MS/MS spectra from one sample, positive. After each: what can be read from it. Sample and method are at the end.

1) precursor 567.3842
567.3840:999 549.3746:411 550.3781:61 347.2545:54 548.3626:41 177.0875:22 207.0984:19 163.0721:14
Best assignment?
Fragment formulas: 549.3746 C30H54NaO7+, 347.2545 C20H36NaO3+, 207.0984 C10H16NaO3+, 177.0875 C9H14NaO2+. C30H56NaO8+ fits the precursor and fragments; [M+Na]+ of C30H56O8. Structure not assigned. Retention 289 s.

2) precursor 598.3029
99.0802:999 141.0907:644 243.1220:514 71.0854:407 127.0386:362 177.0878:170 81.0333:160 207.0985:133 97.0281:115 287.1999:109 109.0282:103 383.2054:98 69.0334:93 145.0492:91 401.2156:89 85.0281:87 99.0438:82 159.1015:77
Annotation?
Fragments: 243.1220 C12H19O5+, 141.0907 C8H13O2+, 99.0802 C6H11O+. C26H48NO14+; most likely C26H44O14 as [M+NH4]+. No structure assigned. Retention 291 s.

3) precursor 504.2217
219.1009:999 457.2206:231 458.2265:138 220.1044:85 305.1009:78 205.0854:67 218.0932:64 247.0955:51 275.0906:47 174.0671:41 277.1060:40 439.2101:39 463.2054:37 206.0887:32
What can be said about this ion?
Unknown. Retention 293 s.

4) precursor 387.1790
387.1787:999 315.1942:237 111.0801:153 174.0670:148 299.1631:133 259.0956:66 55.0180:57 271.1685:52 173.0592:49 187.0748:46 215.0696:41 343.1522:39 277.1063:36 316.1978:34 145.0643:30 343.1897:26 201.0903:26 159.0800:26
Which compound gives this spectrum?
Fragment formulas: 315.1942 C20H27O3+, 299.1631 C19H23O3+, 259.0956 C15H15O4+, 111.0801 C7H11O+. Composition C22H27O6+; not identified further. Retention 296 s.

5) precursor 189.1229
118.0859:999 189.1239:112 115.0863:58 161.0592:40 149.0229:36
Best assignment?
Peaks explained: 118.0859 C5H12NO2+, 115.0863 C5H11N2O+. C8H17N2O3+; most likely C8H16N2O3 as [M+H]+. No structure assigned. Likely class: Carboxylic acids and derivatives. Retention 308 s.
Ranked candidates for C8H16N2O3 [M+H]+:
  0.31 ethyl (2S)-2-[[(2S)-2-aminopropanoyl]amino]propanoate, CCOC(=O)C(C)NC(=O)C(C)N
  0.69 not listed

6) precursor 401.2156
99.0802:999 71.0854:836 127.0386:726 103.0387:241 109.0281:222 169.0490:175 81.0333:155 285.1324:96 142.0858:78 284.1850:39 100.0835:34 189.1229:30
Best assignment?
Assigned ions: 127.0386 C6H7O3+, 103.0387 C4H7O3+, 99.0802 C6H11O+, 71.0854 C5H11+. C20H33O8+; most likely C20H32O8 as [M+H]+. No structure assigned. Retention 308 s.

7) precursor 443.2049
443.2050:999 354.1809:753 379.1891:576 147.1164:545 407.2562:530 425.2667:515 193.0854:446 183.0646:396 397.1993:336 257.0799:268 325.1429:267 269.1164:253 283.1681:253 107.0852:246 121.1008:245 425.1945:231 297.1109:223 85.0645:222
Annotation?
Peaks explained: 379.1891 C24H27O4+, 193.0854 C11H13O3+, 183.0646 C9H11O4+, 147.1164 C11H15+. Tentative composition C25H31O7+. Retention 309 s.

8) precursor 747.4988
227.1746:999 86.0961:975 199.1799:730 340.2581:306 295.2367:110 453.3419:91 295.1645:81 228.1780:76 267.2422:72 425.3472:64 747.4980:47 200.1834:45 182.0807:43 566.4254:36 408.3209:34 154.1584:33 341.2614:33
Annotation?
Fragments: 340.2581 C18H34N3O3+, 227.1746 C12H23N2O2+, 199.1799 C11H23N2O+, 86.0961 C5H12N+. C39H67N6O8+; most likely C39H66N6O8 as [M+H]+. No structure assigned. Likely class: Polypeptides. Retention 312 s.

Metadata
Organism or sample type: Alternaria
Mass spectrometer: Q Exactive
Sample: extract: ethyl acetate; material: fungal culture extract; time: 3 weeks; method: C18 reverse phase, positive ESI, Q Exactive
Data set: Chemical and Genetic Fungal Diversity
